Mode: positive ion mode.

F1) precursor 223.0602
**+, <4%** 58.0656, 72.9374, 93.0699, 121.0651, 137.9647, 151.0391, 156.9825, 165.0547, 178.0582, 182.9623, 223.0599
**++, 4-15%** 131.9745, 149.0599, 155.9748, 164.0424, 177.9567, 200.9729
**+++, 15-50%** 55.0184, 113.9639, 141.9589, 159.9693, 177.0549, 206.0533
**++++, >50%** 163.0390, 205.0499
C11H11O5+; most likely C11H10O5 as [M+H]+. No structure assigned. It comes off at 3.7 min.
Assigned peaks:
- m/z 223.0599 C11H11O5+ (precursor)
- m/z 205.0499 C11H9O4+ (H2O lost)
- m/z 177.0549 C10H9O3+ (CH2O2 lost)
- m/z 163.0390 C9H7O3+ (C2H4O2 lost)
- m/z 149.0599 C9H9O2+ (C2H2O3 lost)
- m/z 55.0184 C3H3O+

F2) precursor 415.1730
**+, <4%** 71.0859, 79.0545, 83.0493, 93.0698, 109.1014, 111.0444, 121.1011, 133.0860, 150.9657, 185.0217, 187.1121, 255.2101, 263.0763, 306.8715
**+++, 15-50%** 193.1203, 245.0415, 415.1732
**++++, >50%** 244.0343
C21H28NaO7+; most likely C21H28O7 as [M+Na]+. No structure assigned. Likely class: Coumarins and derivatives. It comes off at 3.7 min.
Ranked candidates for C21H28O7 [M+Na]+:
- CC(=CCOc1c(CCC(=O)O)c(O)cc2occc12)CCC(O)C(C)(C)O (0.14)
- COc1cc2ccc(=O)oc2c(OC)c1OCC=C(C)CCC(O)C(C)(C)O (in silico) (0.12)
- Altissimacoumarin C, COc1cc2ccc(=O)oc2c(OC)c1OCC(O)C(C)(O)CCC=C(C)C (0.05)
- other (0.69)
Assigned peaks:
- m/z 415.1732 C21H28NaO7+ (precursor)
- m/z 245.0415 C11H10NaO5+
- m/z 244.0343 C11H9NaO5+•
- m/z 193.1203 C10H18NaO2+

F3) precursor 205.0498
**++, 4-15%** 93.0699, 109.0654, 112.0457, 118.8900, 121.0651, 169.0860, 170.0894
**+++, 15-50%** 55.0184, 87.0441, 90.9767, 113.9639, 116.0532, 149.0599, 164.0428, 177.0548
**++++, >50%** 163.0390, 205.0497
Composition C11H9O4+; not identified further. It comes off at 3.8 min.
Assigned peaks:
- m/z 205.0497 C11H9O4+ (precursor)
- m/z 177.0548 C10H9O3+ (CO lost)
- m/z 163.0390 C9H7O3+ (C2H2O lost)
- m/z 149.0599 C9H9O2+ (C2O2 lost)
- m/z 121.0651 C8H9O+ (C3O3 lost)
- m/z 55.0184 C3H3O+

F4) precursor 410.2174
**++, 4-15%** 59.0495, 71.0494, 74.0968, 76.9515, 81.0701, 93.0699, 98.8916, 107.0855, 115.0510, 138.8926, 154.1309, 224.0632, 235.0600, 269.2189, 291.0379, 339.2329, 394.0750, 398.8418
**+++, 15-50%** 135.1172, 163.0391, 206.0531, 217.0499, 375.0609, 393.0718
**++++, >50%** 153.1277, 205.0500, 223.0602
C21H32NO7+; most likely C21H28O7 as [M+NH4]+. No structure assigned. It comes off at 3.8 min.
Ranked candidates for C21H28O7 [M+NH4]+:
- CC(=CCOc1c(CCC(=O)O)c(O)cc2occc12)CCC(O)C(C)(C)O (0.22)
- other (0.78)
Assigned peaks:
- m/z 235.0600 C12H11O5+
- m/z 223.0602 C11H11O5+
- m/z 217.0499 C12H9O4+
- m/z 205.0500 C11H9O4+
- m/z 163.0391 C9H7O3+
- m/z 153.1277 C10H17O+
- m/z 135.1172 C10H15+
- m/z 107.0855 C8H11+
- m/z 93.0699 C7H9+
- m/z 81.0701 C6H9+
- m/z 71.0494 C4H7O+
- m/z 59.0495 C3H7O+

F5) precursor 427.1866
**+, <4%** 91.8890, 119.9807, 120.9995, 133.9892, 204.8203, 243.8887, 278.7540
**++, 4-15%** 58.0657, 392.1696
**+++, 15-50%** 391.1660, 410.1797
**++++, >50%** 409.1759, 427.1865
C23H27N2O6+; most likely C23H26N2O6 as [M+H]+. No structure assigned. It comes off at 3.9 min.
Assigned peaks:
- m/z 427.1865 C23H27N2O6+ (precursor)
- m/z 409.1759 C23H25N2O5+ (H2O lost)
- m/z 391.1660 C23H23N2O4+ (2 H2O lost)
- m/z 58.0657 C3H8N+

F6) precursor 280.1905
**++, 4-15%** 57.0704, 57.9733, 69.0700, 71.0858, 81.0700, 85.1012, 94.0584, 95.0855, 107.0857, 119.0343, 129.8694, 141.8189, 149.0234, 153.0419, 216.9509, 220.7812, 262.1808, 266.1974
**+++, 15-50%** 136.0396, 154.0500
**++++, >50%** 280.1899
Composition C16H26NO3+; not identified further. It comes off at 4.1 min.
Assigned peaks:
- m/z 280.1899 C16H26NO3+ (precursor)
- m/z 262.1808 C16H24NO2+ (H2O lost)
- m/z 154.0500 C7H8NO3+
- m/z 153.0419 C7H7NO3+•
- m/z 149.0234 C8H5O3+
- m/z 136.0396 C7H6NO2+
- m/z 107.0857 C8H11+
- m/z 95.0855 C7H11+
- m/z 85.1012 C6H13+
- m/z 81.0700 C6H9+
- m/z 71.0858 C5H11+
- m/z 69.0700 C5H9+
- m/z 57.0704 C4H9+

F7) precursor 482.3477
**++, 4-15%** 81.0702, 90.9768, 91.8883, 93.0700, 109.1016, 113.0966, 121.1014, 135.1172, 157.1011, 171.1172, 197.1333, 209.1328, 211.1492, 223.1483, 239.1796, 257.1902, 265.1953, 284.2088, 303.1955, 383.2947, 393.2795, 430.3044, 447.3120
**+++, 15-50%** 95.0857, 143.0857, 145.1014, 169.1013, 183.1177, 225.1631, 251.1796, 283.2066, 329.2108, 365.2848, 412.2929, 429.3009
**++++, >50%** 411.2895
C27H48NO6+; most likely C27H44O6 as [M+NH4]+. No structure assigned. Likely class: Steroids and steroid derivatives. It comes off at 4.2 min.
Ranked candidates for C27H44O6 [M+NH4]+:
- Ecdysone, CC(C(O)CCC(C)(C)O)C1CCC2(O)C3=CC(=O)C4CC(O)C(O)CC4(C)C3CCC12C (0.15)
- Ponasterone A, CC(C)CCC(O)C(C)(O)C1CCC2(O)C3=CC(=O)C4CC(O)C(O)CC4(C)C3CCC12C (0.08)
- CC(=CCCC(C)C1CCC2C3C(O)CC4CC(O)CC(O)C4(C)C3CC(O)C12C)C(=O)O (0.03)
- other (0.74)
Assigned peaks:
- m/z 447.3120 C27H43O5+ (H2O + NH3 lost)
- m/z 429.3009 C27H41O4+ (2 H2O + NH3 lost)
- m/z 411.2895 C27H39O3+ (H9NO3 lost)
- m/z 393.2795 C27H37O2+ (H11NO4 lost)
- m/z 383.2947 C26H39O2+ (CH9NO4 lost)
- m/z 365.2848 C26H37O+
- m/z 265.1953 C20H25+
- m/z 257.1902 C18H25O+
- m/z 251.1796 C19H23+
- m/z 239.1796 C18H23+
- m/z 225.1631 C17H21+
- m/z 223.1483 C17H19+
- m/z 211.1492 C16H19+
- m/z 209.1328 C16H17+
- m/z 197.1333 C15H17+
- m/z 183.1177 C14H15+
- m/z 171.1172 C13H15+
- m/z 169.1013 C13H13+
- m/z 157.1011 C12H13+
- m/z 145.1014 C11H13+
- m/z 143.0857 C11H11+
- m/z 135.1172 C10H15+
- m/z 121.1014 C9H13+
- m/z 113.0966 C7H13O+
- m/z 109.1016 C8H13+
- m/z 95.0857 C7H11+
- m/z 93.0700 C7H9+
- m/z 81.0702 C6H9+

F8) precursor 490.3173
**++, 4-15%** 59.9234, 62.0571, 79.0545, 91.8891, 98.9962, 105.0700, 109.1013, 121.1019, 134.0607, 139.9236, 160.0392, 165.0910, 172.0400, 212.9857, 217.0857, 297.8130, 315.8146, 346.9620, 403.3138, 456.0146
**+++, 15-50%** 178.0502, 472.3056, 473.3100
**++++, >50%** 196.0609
Formula only (level 4): ion C28H44NO6+; adduct uncertain. It comes off at 4.6 min.
Assigned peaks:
- m/z 472.3056 C28H42NO5+ (H2O lost)
- m/z 217.0857 C13H13O3+
- m/z 196.0609 C9H10NO4+
- m/z 178.0502 C9H8NO3+
- m/z 172.0400 C10H6NO2+
- m/z 165.0910 C10H13O2+
- m/z 160.0392 C9H6NO2+
- m/z 134.0607 C8H8NO+
- m/z 121.1019 C9H13+
- m/z 109.1013 C8H13+
- m/z 105.0700 C8H9+
- m/z 79.0545 C6H7+

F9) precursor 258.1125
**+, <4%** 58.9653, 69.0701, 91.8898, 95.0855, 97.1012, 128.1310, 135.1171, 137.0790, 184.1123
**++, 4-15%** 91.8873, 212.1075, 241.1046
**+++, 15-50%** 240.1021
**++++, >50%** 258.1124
C15H16NO3+; most likely C15H15NO3 as [M+H]+. No structure assigned. It comes off at 4.7 min.
Assigned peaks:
- m/z 258.1124 C15H16NO3+ (precursor)
- m/z 240.1021 C15H14NO2+ (H2O lost)
- m/z 212.1075 C14H14NO+ (CH2O2 lost)
- m/z 184.1123 C13H14N+ (C2H2O3 lost)
- m/z 95.0855 C7H11+
- m/z 69.0701 C5H9+

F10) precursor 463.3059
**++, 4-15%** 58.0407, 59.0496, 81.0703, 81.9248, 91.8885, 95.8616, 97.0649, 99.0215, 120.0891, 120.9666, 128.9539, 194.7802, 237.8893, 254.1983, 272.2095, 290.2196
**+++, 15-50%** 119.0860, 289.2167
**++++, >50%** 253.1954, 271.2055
C27H43O6+; most likely C27H42O6 as [M+H]+. No structure assigned. Likely class: Steroids and steroid derivatives. It comes off at 4.9 min.
Assigned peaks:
- m/z 289.2167 C19H29O2+
- m/z 271.2055 C19H27O+
- m/z 253.1954 C19H25+
- m/z 119.0860 C9H11+
- m/z 97.0649 C6H9O+
- m/z 81.0703 C6H9+
- m/z 59.0496 C3H7O+

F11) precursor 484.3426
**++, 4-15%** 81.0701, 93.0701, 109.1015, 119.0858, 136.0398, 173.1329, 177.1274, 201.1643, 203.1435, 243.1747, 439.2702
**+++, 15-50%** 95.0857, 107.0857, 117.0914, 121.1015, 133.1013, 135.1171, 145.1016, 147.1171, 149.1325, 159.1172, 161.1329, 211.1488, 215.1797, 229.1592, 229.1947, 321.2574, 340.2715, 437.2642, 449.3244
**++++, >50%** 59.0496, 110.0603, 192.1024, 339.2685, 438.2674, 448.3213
C30H46NO4+; most likely C30H45NO4 as [M+H]+. No structure assigned. Likely class: Steroids and steroid derivatives. It comes off at 5.0 min.
Ranked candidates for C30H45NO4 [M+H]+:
- CC(CCC(=O)Nc1ccccc1O)C1CCC2C3CCC4CC(O)CCC4(C)C3CC(O)C12C (in silico) (0.13)
- other (0.87)
Assigned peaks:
- m/z 448.3213 C30H42NO2+ (2 H2O lost)
- m/z 339.2685 C24H35O+
- m/z 321.2574 C24H33+
- m/z 243.1747 C17H23O+
- m/z 229.1947 C17H25+
- m/z 229.1592 C16H21O+
- m/z 215.1797 C16H23+
- m/z 211.1488 C16H19+
- m/z 203.1435 C14H19O+
- m/z 201.1643 C15H21+
- m/z 192.1024 C11H14NO2+
- m/z 177.1274 C12H17O+
- m/z 173.1329 C13H17+
- m/z 161.1329 C12H17+
- m/z 159.1172 C12H15+
- m/z 149.1325 C11H17+
- m/z 147.1171 C11H15+
- m/z 145.1016 C11H13+
- m/z 136.0398 C7H6NO2+
- m/z 135.1171 C10H15+
- m/z 133.1013 C10H13+
- m/z 121.1015 C9H13+
- m/z 119.0858 C9H11+
- m/z 117.0914 C6H13O2+
- m/z 110.0603 C6H8NO+
- m/z 109.1015 C8H13+
- m/z 107.0857 C8H11+
- m/z 95.0857 C7H11+
- m/z 93.0701 C7H9+
- m/z 81.0701 C6H9+
- m/z 59.0496 C3H7O+

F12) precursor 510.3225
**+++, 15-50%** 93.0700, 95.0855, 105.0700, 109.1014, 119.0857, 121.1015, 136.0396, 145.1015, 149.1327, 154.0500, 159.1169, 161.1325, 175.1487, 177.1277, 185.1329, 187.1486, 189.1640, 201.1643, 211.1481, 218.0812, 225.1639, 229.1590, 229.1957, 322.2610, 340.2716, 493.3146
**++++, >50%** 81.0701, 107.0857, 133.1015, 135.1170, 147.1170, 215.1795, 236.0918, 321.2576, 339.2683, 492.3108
Tentative composition C31H44NO5+. It comes off at 5.1 min.
Assigned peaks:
- m/z 492.3108 C31H42NO4+ (H2O lost)
- m/z 339.2683 C24H35O+
- m/z 321.2576 C24H33+
- m/z 236.0918 C12H14NO4+
- m/z 229.1957 C17H25+
- m/z 229.1590 C16H21O+
- m/z 225.1639 C17H21+
- m/z 218.0812 C12H12NO3+
- m/z 215.1795 C16H23+
- m/z 211.1481 C16H19+
- m/z 201.1643 C15H21+
- m/z 189.1640 C14H21+
- m/z 187.1486 C14H19+
- m/z 185.1329 C14H17+
- m/z 177.1277 C12H17O+
- m/z 175.1487 C13H19+
- m/z 161.1325 C12H17+
- m/z 159.1169 C12H15+
- m/z 154.0500 C7H8NO3+
- m/z 149.1327 C11H17+
- m/z 147.1170 C11H15+
- m/z 145.1015 C11H13+
- m/z 136.0396 C7H6NO2+
- m/z 135.1170 C10H15+
- m/z 133.1015 C10H13+
- m/z 121.1015 C9H13+
- m/z 119.0857 C9H11+
- m/z 109.1014 C8H13+
- m/z 107.0857 C8H11+
- m/z 105.0700 C8H9+
- m/z 95.0855 C7H11+
- m/z 93.0700 C7H9+
- m/z 81.0701 C6H9+

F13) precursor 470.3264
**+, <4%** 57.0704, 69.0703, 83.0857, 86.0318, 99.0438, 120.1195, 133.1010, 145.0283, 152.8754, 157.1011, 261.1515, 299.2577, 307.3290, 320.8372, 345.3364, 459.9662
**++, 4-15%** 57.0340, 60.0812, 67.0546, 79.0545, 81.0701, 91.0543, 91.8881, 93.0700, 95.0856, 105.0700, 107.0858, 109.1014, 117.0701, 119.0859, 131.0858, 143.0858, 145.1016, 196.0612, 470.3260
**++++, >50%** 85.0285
Composition C29H44NO4+; not identified further. Likely class: Fatty Acyls. It comes off at 5.2 min.
Assigned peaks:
- m/z 470.3260 C29H44NO4+ (precursor)
- m/z 196.0612 C9H10NO4+
- m/z 145.1016 C11H13+
- m/z 143.0858 C11H11+
- m/z 131.0858 C10H11+
- m/z 119.0859 C9H11+
- m/z 117.0701 C9H9+
- m/z 109.1014 C8H13+
- m/z 107.0858 C8H11+
- m/z 105.0700 C8H9+
- m/z 95.0856 C7H11+
- m/z 93.0700 C7H9+
- m/z 91.0543 C7H7+
- m/z 85.0285 C4H5O2+
- m/z 81.0701 C6H9+
- m/z 79.0545 C6H7+
- m/z 67.0546 C5H7+
- m/z 60.0812 C3H10N+
- m/z 57.0340 C3H5O+

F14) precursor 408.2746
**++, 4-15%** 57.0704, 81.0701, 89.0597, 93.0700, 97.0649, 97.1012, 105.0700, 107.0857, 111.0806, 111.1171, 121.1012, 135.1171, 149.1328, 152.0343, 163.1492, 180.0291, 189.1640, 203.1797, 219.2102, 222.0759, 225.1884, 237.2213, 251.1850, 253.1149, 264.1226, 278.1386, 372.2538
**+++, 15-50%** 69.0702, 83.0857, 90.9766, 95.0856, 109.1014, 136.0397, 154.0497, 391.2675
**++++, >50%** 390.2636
C23H38NO5+; most likely C23H37NO5 as [M+H]+. No structure assigned. Likely class: Benzene and substituted derivatives. It comes off at 5.5 min.
Assigned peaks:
- m/z 390.2636 C23H36NO4+ (H2O lost)
- m/z 372.2538 C23H34NO3+ (2 H2O lost)
- m/z 278.1386 C15H20NO4+
- m/z 264.1226 C14H18NO4+
- m/z 251.1850 C12H27O5+
- m/z 237.2213 C16H29O+
- m/z 222.0759 C11H12NO4+
- m/z 219.2102 C16H27+
- m/z 203.1797 C15H23+
- m/z 189.1640 C14H21+
- m/z 180.0291 C8H6NO4+
- m/z 163.1492 C12H19+
- m/z 154.0497 C7H8NO3+
- m/z 152.0343 C7H6NO3+
- m/z 149.1328 C11H17+
- m/z 136.0397 C7H6NO2+
- m/z 135.1171 C10H15+
- m/z 121.1012 C9H13+
- m/z 111.1171 C8H15+
- m/z 111.0806 C7H11O+
- m/z 109.1014 C8H13+
- m/z 107.0857 C8H11+
- m/z 105.0700 C8H9+
- m/z 97.1012 C7H13+
- m/z 97.0649 C6H9O+
- m/z 95.0856 C7H11+
- m/z 93.0700 C7H9+
- m/z 83.0857 C6H11+
- m/z 81.0701 C6H9+
- m/z 69.0702 C5H9+
- m/z 57.0704 C4H9+

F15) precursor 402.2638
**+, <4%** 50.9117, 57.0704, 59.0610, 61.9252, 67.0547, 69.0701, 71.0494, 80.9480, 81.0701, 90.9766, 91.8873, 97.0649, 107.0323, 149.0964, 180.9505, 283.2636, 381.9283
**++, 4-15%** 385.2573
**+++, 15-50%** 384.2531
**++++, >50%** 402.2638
Composition C24H36NO4+; not identified further. It comes off at 5.6 min.
Ranked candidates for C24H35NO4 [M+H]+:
- Aspochalasin D, CC1=CC2C=C(C)C(C)C3C(CC(C)C)N=C(O)C23C(=O)C=CC(O)C(O)CC1 (0.07)
- CC(=CC1C=C(C)C(C)C2C(CC(C)C)NC(=O)C12C(=O)CCC=O)CCC=O (0.03)
- other (0.90)
Assigned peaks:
- m/z 402.2638 C24H36NO4+ (precursor)
- m/z 384.2531 C24H34NO3+ (H2O lost)
- m/z 97.0649 C6H9O+

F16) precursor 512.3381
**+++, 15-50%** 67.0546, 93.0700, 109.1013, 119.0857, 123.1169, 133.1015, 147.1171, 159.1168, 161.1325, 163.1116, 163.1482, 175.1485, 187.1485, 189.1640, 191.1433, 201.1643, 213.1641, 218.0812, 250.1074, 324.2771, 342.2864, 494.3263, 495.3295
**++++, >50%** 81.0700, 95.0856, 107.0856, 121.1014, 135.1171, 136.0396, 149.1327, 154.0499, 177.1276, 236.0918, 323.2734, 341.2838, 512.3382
Composition C31H46NO5+; not identified further. Likely class: Steroids and steroid derivatives. It comes off at 5.6 min.
Assigned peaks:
- m/z 512.3382 C31H46NO5+ (precursor)
- m/z 494.3263 C31H44NO4+ (H2O lost)
- m/z 341.2838 C24H37O+
- m/z 323.2734 C24H35+
- m/z 250.1074 C13H16NO4+
- m/z 236.0918 C12H14NO4+
- m/z 218.0812 C12H12NO3+
- m/z 213.1641 C16H21+
- m/z 201.1643 C15H21+
- m/z 191.1433 C13H19O+
- m/z 189.1640 C14H21+
- m/z 187.1485 C14H19+
- m/z 177.1276 C12H17O+
- m/z 175.1485 C13H19+
- m/z 163.1482 C12H19+
- m/z 163.1116 C11H15O+
- m/z 161.1325 C12H17+
- m/z 159.1168 C12H15+
- m/z 154.0499 C7H8NO3+
- m/z 149.1327 C11H17+
- m/z 147.1171 C11H15+
- m/z 136.0396 C7H6NO2+
- m/z 135.1171 C10H15+
- m/z 133.1015 C10H13+
- m/z 123.1169 C9H15+
- m/z 121.1014 C9H13+
- m/z 119.0857 C9H11+
- m/z 109.1013 C8H13+
- m/z 107.0856 C8H11+
- m/z 95.0856 C7H11+
- m/z 93.0700 C7H9+
- m/z 81.0700 C6H9+
- m/z 67.0546 C5H7+

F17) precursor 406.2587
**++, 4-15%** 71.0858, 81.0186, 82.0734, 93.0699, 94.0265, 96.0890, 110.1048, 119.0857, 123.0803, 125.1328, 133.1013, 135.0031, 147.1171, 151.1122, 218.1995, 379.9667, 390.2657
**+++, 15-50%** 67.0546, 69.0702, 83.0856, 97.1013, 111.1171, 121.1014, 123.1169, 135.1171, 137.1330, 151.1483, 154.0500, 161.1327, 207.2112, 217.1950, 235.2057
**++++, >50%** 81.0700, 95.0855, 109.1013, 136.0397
Composition C23H36NO5+; not identified further. Likely class: Benzene and substituted derivatives. It comes off at 5.7 min.
Assigned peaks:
- m/z 235.2057 C16H27O+
- m/z 217.1950 C16H25+
- m/z 207.2112 C15H27+
- m/z 161.1327 C12H17+
- m/z 154.0500 C7H8NO3+
- m/z 151.1483 C11H19+
- m/z 151.1122 C10H15O+
- m/z 147.1171 C11H15+
- m/z 137.1330 C10H17+
- m/z 136.0397 C7H6NO2+
- m/z 135.1171 C10H15+
- m/z 133.1013 C10H13+
- m/z 125.1328 C9H17+
- m/z 123.1169 C9H15+
- m/z 123.0803 C8H11O+
- m/z 121.1014 C9H13+
- m/z 119.0857 C9H11+
- m/z 111.1171 C8H15+
- m/z 109.1013 C8H13+
- m/z 97.1013 C7H13+
- m/z 95.0855 C7H11+
- m/z 93.0699 C7H9+
- m/z 83.0856 C6H11+
- m/z 81.0700 C6H9+
- m/z 81.0186 CH5O4+
- m/z 71.0858 C5H11+
- m/z 69.0702 C5H9+
- m/z 67.0546 C5H7+

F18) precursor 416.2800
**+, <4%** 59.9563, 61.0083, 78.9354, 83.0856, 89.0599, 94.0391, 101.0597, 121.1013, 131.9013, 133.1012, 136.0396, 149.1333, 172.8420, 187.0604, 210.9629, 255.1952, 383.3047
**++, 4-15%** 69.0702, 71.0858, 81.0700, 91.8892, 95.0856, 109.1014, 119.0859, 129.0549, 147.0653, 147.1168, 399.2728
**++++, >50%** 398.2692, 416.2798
C25H38NO4+; most likely C25H37NO4 as [M+H]+. No structure assigned. It comes off at 5.8 min.
Assigned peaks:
- m/z 416.2798 C25H38NO4+ (precursor)
- m/z 398.2692 C25H36NO3+ (H2O lost)
- m/z 255.1952 C15H27O3+
- m/z 149.1333 C11H17+
- m/z 147.1168 C11H15+
- m/z 147.0653 C6H11O4+
- m/z 136.0396 C7H6NO2+
- m/z 133.1012 C10H13+
- m/z 129.0549 C6H9O3+
- m/z 121.1013 C9H13+
- m/z 119.0859 C9H11+
- m/z 109.1014 C8H13+
- m/z 101.0597 C5H9O2+
- m/z 95.0856 C7H11+
- m/z 83.0856 C6H11+
- m/z 81.0700 C6H9+
- m/z 71.0858 C5H11+
- m/z 69.0702 C5H9+

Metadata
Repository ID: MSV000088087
